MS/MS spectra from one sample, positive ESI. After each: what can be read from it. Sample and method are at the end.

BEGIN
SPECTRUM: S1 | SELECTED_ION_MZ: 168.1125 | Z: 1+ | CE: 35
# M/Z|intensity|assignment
168.112|999|C8H14N3O+ precursor
162.932|118|
140.118|124|C7H14N3+ (loss of CO)
123.091|377|C7H11N2+ (loss of CH3NO)
97.075|166|C5H9N2+ (loss of C3H5NO)
96.080|124|C6H10N+ (loss of C2H4N2O)
70.065|458|C4H8N+ (loss of C4H6N2O)
58.998|130|
END
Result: Ion formula C8H14N3O+; adduct and structure open. (p = 1.00). tR 399 s.

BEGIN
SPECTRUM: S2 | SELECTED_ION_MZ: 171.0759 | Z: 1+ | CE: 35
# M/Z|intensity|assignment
154.106|68|
153.102|91|
142.049|80|C6H8NO3+ (loss of CH3N)
114.054|872|C5H8NO2+ (loss of C2H3NO)
112.086|159|
98.947|67|
89.070|382|C3H9N2O+ (loss of C4H2O2)
86.060|191|C4H8NO+ (loss of C3H3NO2)
83.085|249|C6H11+ (loss of CN2O3)
72.044|999|C3H6NO+ (loss of C4H5NO2)
70.065|915|C4H8N+
68.049|555|C4H6N+
58.065|127|C3H8N+
55.054|408|C4H7+
END
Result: Ion formula C7H11N2O3+; adduct and structure open. (p = 0.99). tR 400 s.

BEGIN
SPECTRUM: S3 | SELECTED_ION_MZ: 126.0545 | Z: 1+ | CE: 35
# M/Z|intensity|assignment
126.054|999|C6H8NO2+ precursor
109.028|26|C6H5O2+ (loss of NH3)
108.044|49|C6H6NO+ (loss of H2O)
98.060|30|C5H8NO+ (loss of CO)
84.959|34|
81.033|59|C5H5O+ (loss of CH3NO)
80.049|48|C5H6N+ (loss of CH2O2)
71.012|69|C3H3O2+ (loss of C3H5N)
70.065|37|C4H8N+ (loss of C2O2)
68.997|14|C3HO2+ (loss of C3H7N)
57.033|27|C3H5O+ (loss of C3H3NO)
56.964|24|
56.049|42|C3H6N+ (loss of C3H2O2)
55.054|23|C4H7+ (loss of C2HNO2)
55.018|17|C3H3O+ (loss of C3H5NO)
54.033|24|C3H4N+ (loss of C3H4O2)
53.040|15|
53.038|77|C4H5+ (loss of C2H3NO2)
END
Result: Ion formula C6H8NO2+; adduct and structure open. May be an in-source fragment. (p = 1.00). tR 400 s.

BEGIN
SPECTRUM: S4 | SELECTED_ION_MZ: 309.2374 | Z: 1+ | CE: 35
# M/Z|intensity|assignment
160.133|999|C8H18NO2+
142.122|123|C8H16NO+
102.091|50|C5H12NO+
84.080|76|C5H10N+
59.049|71|C3H7O+
END
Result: Ion C14H33N2O5+, likely [M+H]+ of C14H32N2O5; structure open. Class: Organonitrogen compounds. (p = 0.96). tR 401 s.
Candidates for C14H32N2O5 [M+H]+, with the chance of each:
- CC(O)CN(CC[N+]([O-])(CC(C)O)CC(C)O)CC(C)O (in silico) 0.12
- CC(O)CN(CCN(CC(C)O)CC(O)CO)CC(C)O (in silico) 0.06
- something else 0.82

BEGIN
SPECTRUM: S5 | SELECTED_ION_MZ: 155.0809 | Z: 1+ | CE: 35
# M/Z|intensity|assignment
137.070|400|C7H9N2O+ (loss of H2O)
109.075|999|C6H9N2+ (loss of CH2O2)
97.865|276|
81.044|390|C4H5N2+ (loss of C3H6O2)
END
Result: Ion C7H11N2O2+, likely [M+H]+ of C7H10N2O2; structure open. (p = 0.90). tR 401 s.
Candidates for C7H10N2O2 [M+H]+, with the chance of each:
- 3-(1H-imidazol-4-yl)-2-methylpropanoic acid, CC(Cc1c[nH]cn1)C(=O)O 0.40
- 3-(1H-imidazol-2-yl)-2-methylpropanoic acid, CC(Cc1ncc[nH]1)C(=O)O (in silico) 0.03
- something else 0.57

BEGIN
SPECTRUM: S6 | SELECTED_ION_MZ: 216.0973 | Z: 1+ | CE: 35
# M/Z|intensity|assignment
199.070|63|C8H11N2O4+ (loss of NH3)
198.086|48|C8H12N3O3+ (loss of H2O)
171.076|124|C7H11N2O3+ (loss of CH3NO)
142.049|407|C6H8NO3+ (loss of C2H6N2O)
114.054|999|C5H8NO2+
86.060|204|C4H8NO+
68.049|233|C4H6N+
58.065|37|
END
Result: Ion C8H14N3O4+, likely [M+H]+ of C8H13N3O4; structure open. Class: Carboxylic acids and derivatives. (p = 0.99). tR 402 s.
Candidates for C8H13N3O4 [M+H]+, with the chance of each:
- NC(=O)CNC(=O)C1CC(O)CN1C=O (in silico) 0.12
- NC(=O)CNC(=O)CN1CC(O)CC1=O 0.04
- something else 0.84

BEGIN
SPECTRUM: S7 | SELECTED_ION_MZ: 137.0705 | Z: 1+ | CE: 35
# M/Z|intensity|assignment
137.070|999|C7H9N2O+ precursor
127.049|12|
119.060|60|C7H7N2+ (loss of H2O)
119.035|10|
110.059|22|C6H8NO+ (loss of HCN)
109.075|46|C6H9N2+ (loss of CO)
109.039|118|C5H5N2O+ (loss of C2H4)
96.044|17|C5H6NO+ (loss of C2H3N)
92.049|26|C6H6N+ (loss of CH3NO)
82.065|10|C5H8N+ (loss of C2HNO)
81.044|130|C4H5N2+ (loss of C3H4O)
80.049|10|C5H6N+ (loss of C2H3NO)
69.044|48|C3H5N2+ (loss of C4H4O)
68.049|25|C4H6N+ (loss of C3H3NO)
65.038|15|C5H5+ (loss of C2H4N2O)
54.035|9|
54.033|25|C3H4N+ (loss of C4H5NO)
END
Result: Ion formula C7H9N2O+; adduct and structure open. (p = 1.00). tR 403 s.

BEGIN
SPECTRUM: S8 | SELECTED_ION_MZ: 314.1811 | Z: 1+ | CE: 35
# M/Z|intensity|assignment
314.181|999|C13H24N5O4+ precursor
297.156|111|
280.129|130|
250.082|91|
222.265|93|
203.891|100|
172.107|372|C7H14N3O2+
126.055|153|C6H8NO2+
98.059|889|C5H8NO+
96.056|101|C4H6N3+
92.051|103|
70.065|466|C4H8N+
END
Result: Ion C13H24N5O4+, likely [M+H]+ of C13H23N5O4; structure open. Class: Carboxylic acids and derivatives. (p = 0.97). tR 403 s.
Candidates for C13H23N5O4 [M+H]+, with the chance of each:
- COC(=O)C(CCCN=C(N)N)NC(=O)C1CCCN1C=O (in silico) 0.15
- something else 0.85

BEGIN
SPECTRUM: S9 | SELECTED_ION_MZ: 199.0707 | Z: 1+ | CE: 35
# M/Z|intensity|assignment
153.826|39|
142.049|258|C6H8NO3+ (loss of C2H3NO)
140.107|37|
114.054|999|C5H8NO2+ (loss of C3H3NO2)
100.075|119|C5H10NO+ (loss of C3HNO3)
86.060|115|C4H8NO+
84.044|43|C4H6NO+
83.085|45|C6H11+
78.095|32|
74.096|453|
74.017|31|
72.080|33|
72.044|90|C3H6NO+
70.065|116|C4H8N+
68.049|265|C4H6N+
58.065|43|C3H8N+
55.054|47|C4H7+
END
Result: Ion formula C8H11N2O4+; adduct and structure open. (p = 0.98). tR 404 s.

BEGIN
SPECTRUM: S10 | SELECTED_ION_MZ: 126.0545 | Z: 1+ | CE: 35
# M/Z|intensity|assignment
126.054|999|C6H8NO2+ precursor
109.039|15|
109.028|28|C6H5O2+ (loss of NH3)
108.044|55|C6H6NO+ (loss of H2O)
98.060|21|C5H8NO+ (loss of CO)
87.021|14|
84.959|59|
81.033|70|C5H5O+ (loss of CH3NO)
80.049|44|C5H6N+ (loss of CH2O2)
71.012|60|C3H3O2+ (loss of C3H5N)
70.065|19|C4H8N+ (loss of C2O2)
61.003|17|
56.049|62|C3H6N+ (loss of C3H2O2)
55.054|22|C4H7+ (loss of C2HNO2)
54.033|20|C3H4N+ (loss of C3H4O2)
53.038|97|C4H5+ (loss of C2H3NO2)
52.902|16|
END
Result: Ion formula C6H8NO2+; adduct and structure open. May be an in-source fragment. (p = 1.00). tR 404 s.

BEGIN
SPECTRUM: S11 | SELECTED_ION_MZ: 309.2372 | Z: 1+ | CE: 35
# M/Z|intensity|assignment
160.132|999|C8H18NO2+
142.122|152|C8H16NO+
102.091|49|C5H12NO+
84.080|100|C5H10N+
59.049|79|C3H7O+
END
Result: Ion C14H33N2O5+, likely [M+H]+ of C14H32N2O5; structure open. Class: Organonitrogen compounds. (p = 0.96). tR 404 s.
Candidates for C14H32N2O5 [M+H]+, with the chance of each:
- CC(O)CN(CC[N+]([O-])(CC(C)O)CC(C)O)CC(C)O (in silico) 0.12
- CC(O)CN(CCN(CC(C)O)CC(O)CO)CC(C)O (in silico) 0.06
- something else 0.82

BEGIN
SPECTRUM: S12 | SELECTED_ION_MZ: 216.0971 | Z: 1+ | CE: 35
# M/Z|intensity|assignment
198.086|56|C8H12N3O3+ (loss of H2O)
171.075|87|C7H11N2O3+ (loss of CH3NO)
142.049|389|C6H8NO3+ (loss of C2H6N2O)
114.054|999|C5H8NO2+
86.060|170|C4H8NO+
68.049|289|C4H6N+
53.892|34|
END
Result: Ion C8H14N3O4+, likely [M+H]+ of C8H13N3O4; structure open. Class: Carboxylic acids and derivatives. (p = 0.99). tR 406 s.
Candidates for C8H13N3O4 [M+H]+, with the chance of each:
- NC(=O)CNC(=O)C1CC(O)CN1C=O (in silico) 0.12
- NC(=O)CNC(=O)CN1CC(O)CC1=O 0.04
- something else 0.84

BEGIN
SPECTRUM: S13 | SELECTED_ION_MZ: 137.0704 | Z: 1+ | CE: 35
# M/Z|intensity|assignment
124.099|79|
123.091|106|
121.039|119|C6H5N2O+ (loss of CH4)
111.091|77|
98.984|75|
97.996|59|
97.075|999|
83.060|75|C4H7N2+ (loss of C3H2O)
80.049|130|C5H6N+ (loss of C2H3NO)
70.065|169|C4H8N+ (loss of C3HNO)
57.088|80|
56.049|58|C3H6N+ (loss of C4H3NO)
END
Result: Ion formula C7H9N2O+; adduct and structure open. (p = 0.93). tR 406 s.

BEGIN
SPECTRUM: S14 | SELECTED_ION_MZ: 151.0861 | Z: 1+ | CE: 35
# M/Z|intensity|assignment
151.086|999|C8H11N2O+ precursor
133.075|49|C8H9N2+ (loss of H2O)
123.091|68|C7H11N2+ (loss of CO)
123.055|108|C6H7N2O+ (loss of C2H4)
106.065|21|C7H8N+ (loss of CH3NO)
95.060|145|C5H7N2+ (loss of C3H4O)
89.059|31|
68.049|65|C4H6N+ (loss of C4H5NO)
56.049|29|C3H6N+ (loss of C5H5NO)
END
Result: Ion formula C8H11N2O+; adduct and structure open. (p = 1.00). tR 407 s.
Candidates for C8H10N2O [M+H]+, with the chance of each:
- 7,8-Dihydro-3-methylpyrrolo[1,2-a]pyrimidin-2(6H)-one, Cc1cn2c(nc1=O)CCC2 0.10
- something else 0.90

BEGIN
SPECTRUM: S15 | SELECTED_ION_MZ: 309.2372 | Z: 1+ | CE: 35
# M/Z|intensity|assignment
160.133|999|C8H18NO2+
142.122|120|C8H16NO+
115.865|32|
102.091|47|C5H12NO+
84.080|109|C5H10N+
59.049|86|C3H7O+
END
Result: Ion C14H33N2O5+, likely [M+H]+ of C14H32N2O5; structure open. Class: Organonitrogen compounds. (p = 0.96). tR 408 s.
Candidates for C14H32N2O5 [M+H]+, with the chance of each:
- CC(O)CN(CC[N+]([O-])(CC(C)O)CC(C)O)CC(C)O (in silico) 0.12
- CC(O)CN(CCN(CC(C)O)CC(O)CO)CC(C)O (in silico) 0.06
- something else 0.82

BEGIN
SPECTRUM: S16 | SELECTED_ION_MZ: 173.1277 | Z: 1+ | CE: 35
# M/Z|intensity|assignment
173.128|582|C8H17N2O2+ precursor
127.122|738|C7H15N2+ (loss of CH2O2)
115.992|30|
114.149|31|
106.845|37|
84.884|32|
78.985|32|
75.893|32|
74.096|78|C4H12N+ (loss of C4H5NO2)
72.080|999|C4H10N+
71.068|138|
70.065|148|C4H8N+
61.043|30|
56.049|60|C3H6N+
END
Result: Ion formula C8H17N2O2+; adduct and structure open. May be an in-source fragment. (p = 1.00). tR 408 s.

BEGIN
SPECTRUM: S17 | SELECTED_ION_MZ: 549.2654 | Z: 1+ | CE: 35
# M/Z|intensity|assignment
532.239|82|C25H34N5O8+ (loss of NH3)
475.218|86|
457.207|97|C23H29N4O6+ (loss of C2H8N2O2)
447.223|114|
429.212|96|
312.154|84|C14H22N3O5+
294.144|38|
251.102|75|
238.118|117|C11H16N3O3+
225.123|65|C11H17N2O3+
223.107|237|C11H15N2O3+
205.096|51|C11H13N2O2+
197.128|93|C10H17N2O2+
177.112|44|C8H17O4+
136.075|999|C8H10NO+
133.085|102|C6H13O3+
89.059|175|C4H9O2+
86.096|40|C5H12N+
END
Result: Ion C25H37N6O8+, likely [M+H]+ of C25H36N6O8; structure open. Class: Polypeptides. (p = 0.91). tR 409 s.

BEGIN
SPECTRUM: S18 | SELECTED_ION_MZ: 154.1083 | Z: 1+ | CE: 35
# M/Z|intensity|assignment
154.108|999|C6H12N5+ precursor
137.082|38|C6H9N4+ (loss of NH3)
112.086|36|C5H10N3+ (loss of CH2N2)
85.050|549|
70.065|777|C4H8N+ (loss of C2H4N4)
68.024|64|
END
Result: Ion C6H12N5+, likely [M+H]+ of C6H11N5; structure open. (p = 0.99). tR 409 s.
Candidates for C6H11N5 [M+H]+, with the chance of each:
- 6-propyl-1,3,5-triazine-2,4-diamine, CCCc1nc(N)nc(N)n1 0.06
- 6-propan-2-yl-1,3,5-triazine-2,4-diamine, CC(C)c1nc(N)nc(N)n1 0.05
- something else 0.89

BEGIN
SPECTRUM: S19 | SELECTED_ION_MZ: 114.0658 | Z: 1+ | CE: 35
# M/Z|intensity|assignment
114.066|650|C4H8N3O+ precursor
105.099|31|
72.044|87|C3H6NO+ (loss of CH2N2)
61.039|30|
60.905|31|
60.055|999|
56.001|32|
55.054|38|
55.018|299|C3H3O+ (loss of CH5N3)
END
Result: Ion C4H8N3O+, likely [M+H]+ of C4H7N3O; structure open. Class: Carboxylic acids and derivatives. (p = 0.98). tR 410 s.
Candidates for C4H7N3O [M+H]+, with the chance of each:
- N-(diaminomethylidene)prop-2-enamide, C=CC(=O)N=C(N)N 0.25
- something else 0.75

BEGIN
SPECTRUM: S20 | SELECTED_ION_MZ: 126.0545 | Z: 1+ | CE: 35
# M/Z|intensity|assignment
126.054|999|C6H8NO2+ precursor
109.039|64|
108.044|63|C6H6NO+ (loss of H2O)
98.060|35|C5H8NO+ (loss of CO)
95.023|31|
84.959|62|
84.080|34|
81.069|33|
81.033|66|C5H5O+ (loss of CH3NO)
80.049|57|C5H6N+ (loss of CH2O2)
71.012|74|C3H3O2+ (loss of C3H5N)
70.065|36|C4H8N+ (loss of C2O2)
68.997|44|C3HO2+ (loss of C3H7N)
56.964|32|
56.049|64|C3H6N+ (loss of C3H2O2)
55.054|80|C4H7+ (loss of C2HNO2)
54.034|38|C3H4N+ (loss of C3H4O2)
53.038|120|C4H5+ (loss of C2H3NO2)
END
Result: Ion C6H8NO2+, likely [M+H]+ of C6H7NO2; structure open. (p = 0.95). tR 410 s.
Candidates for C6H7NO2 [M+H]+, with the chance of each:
- 2-methyl-4H-1,4-oxazepin-5-one, CC1=CNC(=O)C=CO1 0.06
- Cc1occc(=O)c1N (in silico) 0.04
- Cc1c(N)occc1=O (in silico) 0.03
- something else 0.87

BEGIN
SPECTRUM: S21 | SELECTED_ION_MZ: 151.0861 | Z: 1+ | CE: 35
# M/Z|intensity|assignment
151.086|999|C8H11N2O+ precursor
133.075|57|C8H9N2+ (loss of H2O)
131.123|17|
128.998|18|
123.091|56|C7H11N2+ (loss of CO)
123.055|58|C6H7N2O+ (loss of C2H4)
95.060|120|C5H7N2+ (loss of C3H4O)
89.059|16|
83.060|24|C4H7N2+ (loss of C4H4O)
68.049|32|C4H6N+ (loss of C4H5NO)
56.049|28|C3H6N+ (loss of C5H5NO)
END
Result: Ion formula C8H11N2O+; adduct and structure open. (p = 1.00). tR 411 s.

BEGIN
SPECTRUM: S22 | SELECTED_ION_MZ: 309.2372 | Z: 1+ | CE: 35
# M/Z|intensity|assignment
257.875|66|
160.133|999|C8H18NO2+
144.964|31|
142.122|117|C8H16NO+
125.919|31|
115.864|32|
102.091|36|
84.080|104|C5H10N+
59.049|115|C3H7O+
END
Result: Ion C14H33N2O5+, likely [M+H]+ of C14H32N2O5; structure open. Class: Organonitrogen compounds. (p = 0.95). tR 412 s.
Candidates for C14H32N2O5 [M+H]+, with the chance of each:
- CC(O)CN(CC[N+]([O-])(CC(C)O)CC(C)O)CC(C)O (in silico) 0.12
- CC(O)CN(CCN(CC(C)O)CC(O)CO)CC(C)O (in silico) 0.06
- something else 0.82

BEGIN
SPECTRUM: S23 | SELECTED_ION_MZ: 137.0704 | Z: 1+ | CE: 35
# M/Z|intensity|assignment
137.070|999|C7H9N2O+ precursor
119.060|48|C7H7N2+ (loss of H2O)
110.059|30|C6H8NO+ (loss of HCN)
109.076|62|C6H9N2+ (loss of CO)
109.039|98|C5H5N2O+ (loss of C2H4)
96.044|11|C5H6NO+ (loss of C2H3N)
95.060|31|C5H7N2+ (loss of C2H2O)
92.049|25|C6H6N+ (loss of CH3NO)
81.044|133|C4H5N2+ (loss of C3H4O)
80.049|14|C5H6N+ (loss of C2H3NO)
71.025|10|C2H3N2O+ (loss of C5H6)
69.044|56|C3H5N2+ (loss of C4H4O)
68.049|20|C4H6N+ (loss of C3H3NO)
68.032|8|
65.038|10|C5H5+ (loss of C2H4N2O)
54.034|16|C3H4N+ (loss of C4H5NO)
END
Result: Ion formula C7H9N2O+; adduct and structure open. (p = 1.00). tR 413 s.

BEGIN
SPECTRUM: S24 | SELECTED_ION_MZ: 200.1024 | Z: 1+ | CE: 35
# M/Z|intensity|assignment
200.102|160|C8H14N3O3+ precursor
181.839|54|
175.898|60|
155.081|44|C7H11N2O2+ (loss of CH3NO)
137.966|47|
127.086|120|C6H11N2O+ (loss of C2H3NO2)
114.971|66|
87.055|96|C3H7N2O+
86.060|999|C4H8NO+
74.096|77|C4H12N+
70.065|102|C4H8N+
68.049|155|C4H6N+
58.065|57|C3H8N+
57.070|207|C4H9+
END
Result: Ion C8H14N3O3+, likely [M+H]+ of C8H13N3O3; structure open. (p = 0.84). tR 415 s.

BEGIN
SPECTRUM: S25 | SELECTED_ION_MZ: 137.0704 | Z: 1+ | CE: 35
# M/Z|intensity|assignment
137.070|999|C7H9N2O+ precursor
132.852|25|
119.035|30|
109.075|49|C6H9N2+ (loss of CO)
109.039|76|C5H5N2O+ (loss of C2H4)
95.060|62|C5H7N2+ (loss of C2H2O)
81.044|76|C4H5N2+ (loss of C3H4O)
END
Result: Ion formula C7H9N2O+; adduct and structure open. (p = 1.00). tR 415 s.

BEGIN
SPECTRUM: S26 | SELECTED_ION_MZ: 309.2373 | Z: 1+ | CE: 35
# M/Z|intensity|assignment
285.871|48|
257.876|127|
160.133|999|C8H18NO2+
159.168|43|
155.131|52|
155.001|53|
142.122|103|C8H16NO+
115.865|111|
102.091|112|C5H12NO+
94.109|43|
84.080|131|C5H10N+
70.065|54|C4H8N+
59.049|166|C3H7O+
END
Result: Ion C14H33N2O5+, likely [M+H]+ of C14H32N2O5; structure open. Class: Organonitrogen compounds. (p = 0.93). tR 416 s.
Candidates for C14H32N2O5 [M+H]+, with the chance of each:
- CC(O)CN(CC[N+]([O-])(CC(C)O)CC(C)O)CC(C)O (in silico) 0.12
- CC(O)CN(CCN(CC(C)O)CC(O)CO)CC(C)O (in silico) 0.06
- something else 0.82

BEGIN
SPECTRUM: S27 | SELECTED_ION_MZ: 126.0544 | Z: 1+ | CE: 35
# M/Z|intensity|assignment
126.054|999|C6H8NO2+ precursor
108.090|15|
108.044|61|C6H6NO+ (loss of H2O)
98.060|32|C5H8NO+ (loss of CO)
84.959|60|
81.033|65|C5H5O+ (loss of CH3NO)
80.049|52|C5H6N+ (loss of CH2O2)
71.012|83|C3H3O2+ (loss of C3H5N)
70.065|32|C4H8N+ (loss of C2O2)
68.997|26|C3HO2+ (loss of C3H7N)
65.954|13|
57.033|29|C3H5O+ (loss of C3H3NO)
56.964|30|
56.049|56|C3H6N+ (loss of C3H2O2)
55.054|24|C4H7+ (loss of C2HNO2)
55.018|17|C3H3O+ (loss of C3H5NO)
54.034|32|C3H4N+ (loss of C3H4O2)
53.038|83|C4H5+ (loss of C2H3NO2)
END
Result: Ion C6H8NO2+, likely [M+H]+ of C6H7NO2; structure open. (p = 0.97). tR 417 s.
Candidates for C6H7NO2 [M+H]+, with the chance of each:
- 2-methyl-4H-1,4-oxazepin-5-one, CC1=CNC(=O)C=CO1 0.06
- Cc1occc(=O)c1N (in silico) 0.04
- Cc1c(N)occc1=O (in silico) 0.03
- something else 0.87

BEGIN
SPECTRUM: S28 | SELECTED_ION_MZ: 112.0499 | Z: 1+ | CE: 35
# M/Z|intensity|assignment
112.050|999|C4H6N3O+ precursor
95.024|553|C4H3N2O+ (loss of NH3)
94.039|78|C4H4N3+ (loss of H2O)
70.065|68|
69.044|120|C3H5N2+ (loss of HNCO)
68.013|65|C3H2NO+ (loss of CH4N2)
67.029|52|C3H3N2+ (loss of CH3NO)
52.018|41|C3H2N+ (loss of CH4N2O)
END
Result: C4H5N3O, seen as [M+H]+. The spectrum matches Cytosine, Nc1ccnc(=O)[nH]1 (MSI level 2). Stereochemistry is not determined. Compound class: Diazines. tR 417 s.

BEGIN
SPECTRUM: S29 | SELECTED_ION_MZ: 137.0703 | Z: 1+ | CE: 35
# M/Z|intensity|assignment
137.070|999|C7H9N2O+ precursor
121.969|55|
109.039|83|C5H5N2O+ (loss of C2H4)
81.044|105|C4H5N2+ (loss of C3H4O)
71.948|60|
END
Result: Ion formula C7H9N2O+; adduct and structure open. (p = 0.99). tR 418 s.

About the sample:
Source: Homo sapiens
Mass spectrometer: Obitrap ID-X Tribrid
Clinical group: deceased body donor
Method: HILIC, positive ESI, metabolomics
Time: 2-10 days (fresh, pre-placement)
Decomposition stage: Fresh
Material: tibial bone
Study: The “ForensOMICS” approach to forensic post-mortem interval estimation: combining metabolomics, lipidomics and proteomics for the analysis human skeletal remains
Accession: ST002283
